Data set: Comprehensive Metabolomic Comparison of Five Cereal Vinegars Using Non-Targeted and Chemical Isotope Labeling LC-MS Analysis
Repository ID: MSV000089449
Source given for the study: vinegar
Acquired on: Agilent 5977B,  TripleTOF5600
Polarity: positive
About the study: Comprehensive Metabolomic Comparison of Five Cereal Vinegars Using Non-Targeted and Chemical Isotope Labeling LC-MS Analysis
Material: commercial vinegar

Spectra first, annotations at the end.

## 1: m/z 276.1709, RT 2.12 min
84.0819 : 31 "C5H10N+" / 91.0552 : 80 "C7H7+" / 103.0545 : 14 "C8H7+" / 112.0764 : 10 "C6H10NO+" / 120.0814 : 66 "C8H10N+" / 130.0646 : 21 "C9H8N+" /
147.0911 : 8 "C9H11N2+" / 175.0858 : 50 "C10H11N2O+" / 186.1282 : 31 "C13H16N+" / 203.0800 : 15 / 214.1178 : 9 / 231.1485 : 41 "C14H19N2O+" /
259.1444 : 100 "C15H19N2O2+" / 276.1707 : 36 "C15H22N3O2+ precursor"
## 2: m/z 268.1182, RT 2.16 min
146.0537 : 13 / 162.0557 : 15 "C9H8NO2+" / 162.0901 : 10 / 164.0678 : 12 / 171.0706 : 12 / 176.0686 : 18 /
186.0913 : 44 "C12H12NO+" / 190.0861 : 16 "C11H12NO2+" / 204.0594 : 9 / 204.1014 : 29 "C12H14NO2+" / 218.0812 : 14 "C12H12NO3+" / 219.0894 : 13 "C12H13NO3+•" /
232.1051 : 11 / 250.1060 : 100 "C13H16NO4+"
## 3: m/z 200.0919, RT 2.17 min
53.0423 : 5 / 54.0379 : 5 / 56.0526 : 16 / 68.0520 : 20 / 70.0671 : 9 / 71.0506 : 5 /
84.0458 : 49 / 108.0811 : 17 "C7H10N+" / 126.0914 : 100 "C7H12NO+" / 130.0497 : 7 "C5H8NO3+" / 136.0764 : 7 "C8H10NO+" / 154.0855 : 97 "C8H12NO2+" /
182.0782 : 5 / 200.0921 : 11 "C9H14NO4+ precursor"
## 4: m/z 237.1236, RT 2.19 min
77.0409 : 16 / 91.0540 : 5 "C7H7+" / 93.0699 : 9 "C7H9+" / 103.0550 : 42 "C8H7+" / 118.0660 : 3 / 120.0817 : 100 "C8H10N+" /
146.0928 : 2 / 149.1092 : 2 / 150.1136 : 3 / 152.0757 : 4 / 162.0866 : 6 / 191.0849 : 2 /
193.1031 : 2 / 219.0883 : 2
## 5: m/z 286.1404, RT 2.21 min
55.0569 : 11 / 70.0655 : 15 "C4H8N+" / 72.0816 : 70 "C4H10N+" / 84.0451 : 54 "C4H6NO+" / 116.0719 : 12 "C5H10NO2+" / 128.0694 : 8 /
138.0914 : 18 "C8H12NO+" / 143.1162 : 11 / 155.1163 : 9 / 171.1089 : 5 / 183.1121 : 100 "C9H15N2O2+" / 226.1080 : 7 "C11H16NO4+" /
268.1258 : 6 / 286.1423 : 10 "C12H20N3O5+ precursor"
## 6: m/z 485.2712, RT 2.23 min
84.0443 : 14 "C4H6NO+" / 86.0973 : 22 "C5H12N+" / 116.0703 : 36 "C5H10NO2+" / 131.1164 : 15 / 208.0955 : 13 / 209.0925 : 10 "C10H13N2O3+" /
225.1266 : 13 / 226.1194 : 58 "C10H16N3O3+" / 227.1006 : 100 / 240.0999 : 10 / 242.1506 : 58 "C11H20N3O3+" / 244.1264 : 22 "C5H18N5O6+" /
352.1161 : 10 / 370.2057 : 56
## 7: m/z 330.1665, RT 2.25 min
56.0519 : 16 / 70.0663 : 31 "C4H8N+" / 72.0825 : 56 / 74.0621 : 31 / 84.0462 : 40 / 102.0567 : 17 /
116.0709 : 16 "C5H10NO2+" / 120.0664 : 49 "C4H10NO3+" / 138.0908 : 27 "C8H12NO+" / 183.1126 : 100 "C9H15N2O2+" / 201.1210 : 17 / 217.1199 : 25 "C9H17N2O4+" /
238.0337 : 16 / 312.1514 : 21
## 8: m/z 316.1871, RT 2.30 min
60.0468 : 12 / 69.0722 : 10 / 70.0672 : 61 / 86.0979 : 59 / 116.0714 : 100 "C5H10NO2+" / 129.1003 : 5 /
138.0927 : 24 / 151.1227 : 11 "C9H15N2+" / 166.0847 : 11 / 173.1284 : 39 "C8H17N2O2+" / 184.0979 : 37 "C9H14NO3+" / 185.0908 : 15 /
201.1271 : 20 "C12H15N3+•" / 203.1022 : 65 "C8H15N2O4+"
## 9: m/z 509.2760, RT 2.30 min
84.0819 : 2 "C5H10N+" / 112.1117 : 6 "C7H14N+" / 129.1376 : 7 / 146.0353 : 2 "C7H4N3O+" / 265.0511 : 5 / 267.0623 : 4 /
307.0626 : 11 "C18H11O5+" / 322.0969 : 2 / 363.1218 : 2 / 364.1177 : 30 "C21H18NO5+" / 421.1725 : 4 / 435.1883 : 18 /
492.2477 : 13 "C28H34N3O5+" / 509.2744 : 100 "C28H37N4O5+ precursor"
## 10: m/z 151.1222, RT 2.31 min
68.0517 : 10 / 70.0673 : 5 / 95.0615 : 17 "C5H7N2+" / 97.0779 : 3 / 108.0807 : 4 "C7H10N+" / 109.0770 : 47 "C6H9N2+" /
110.0847 : 30 / 121.0769 : 6 "C7H9N2+" / 123.0925 : 7 "C7H11N2+" / 134.0971 : 3 "C9H12N+" / 135.0917 : 9 "C8H11N2+" / 136.0992 : 7 "C8H12N2+•" /
149.1069 : 3 / 151.1231 : 100 "C9H15N2+ precursor"
## 11: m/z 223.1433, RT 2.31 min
109.0766 : 5 "C6H9N2+" / 110.0848 : 3 / 122.0842 : 4 / 134.0845 : 3 / 135.0921 : 16 "C8H11N2+" / 149.1079 : 56 "C9H13N2+" /
150.1152 : 40 "C9H14N2+•" / 151.1239 : 26 "C9H15N2+" / 163.1226 : 3 "C10H15N2+" / 164.9845 : 4 / 177.1392 : 5 "C11H17N2+" / 191.0023 : 29 /
207.0335 : 30 / 223.1446 : 100 "C12H19N2O2+ precursor"
## 12: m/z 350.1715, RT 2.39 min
70.0677 : 54 / 91.0548 : 11 "C7H7+" / 116.0710 : 25 "C5H10NO2+" / 119.0490 : 11 "C8H7O+" / 120.0794 : 17 / 136.0749 : 100 "C8H10NO+" /
148.0616 : 4 "C5H10NO4+" / 188.0666 : 4 "C6H10N3O4+" / 207.1111 : 39 / 211.1188 : 4 / 217.1301 : 32 / 235.1107 : 7 /
245.1257 : 12 / 304.1676 : 4 "C16H22N3O3+"

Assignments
1 (276.1709): Ion formula C15H22N3O2+; adduct and structure open.
Chance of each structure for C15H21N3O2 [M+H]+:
0.41 3-(4-aminobutyl)-6-benzylpiperazine-2,5-dione, NCCCCC1NC(=O)C(Cc2ccccc2)NC1=O
0.59 none of these
2 (268.1182): Likely formula C13H17NO5 ([M+H]+, ion C13H18NO5+).
3 (200.0919): Ion formula C9H14NO4+; adduct and structure open. Likely class: Carboxylic acids and derivatives.
4 (237.1236): Likely formula C12H16N2O3 ([M+H]+, ion C12H17N2O3+). Estimated probability 0.94.
5 (286.1404): Ion formula C12H20N3O5+; adduct and structure open. Estimated probability 1.00.
Chance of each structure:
0.07 Glu-Val-Gly, CC(C)C(NC(=O)C(N)CCC(=O)O)C(=O)NCC(=O)O as [M+H-H2O]+
0.04 CC(C)C(NC(=O)C1CCC(=O)N1)C(=O)NCC(=O)O as [M+H]+ (in silico)
0.89 none of these
6 (485.2712): Likely formula C21H36N6O7 ([M+H]+, ion C21H37N6O7+).
7 (330.1665): Ion formula C14H24N3O6+; adduct and structure open.
8 (316.1871): Likely formula C14H25N3O5 ([M+H]+, ion C14H26N3O5+). Likely class: Polypeptides.
9 (509.2760): Likely formula C28H36N4O5 ([M+H]+, ion C28H37N4O5+). Estimated probability 0.94.
10 (151.1222): Ion formula C9H15N2+; adduct and structure open.
11 (223.1433): Ion formula C12H19N2O2+; adduct and structure open. Estimated probability 1.00.
12 (350.1715): Likely formula C17H23N3O5 ([M+H]+, ion C17H24N3O5+).
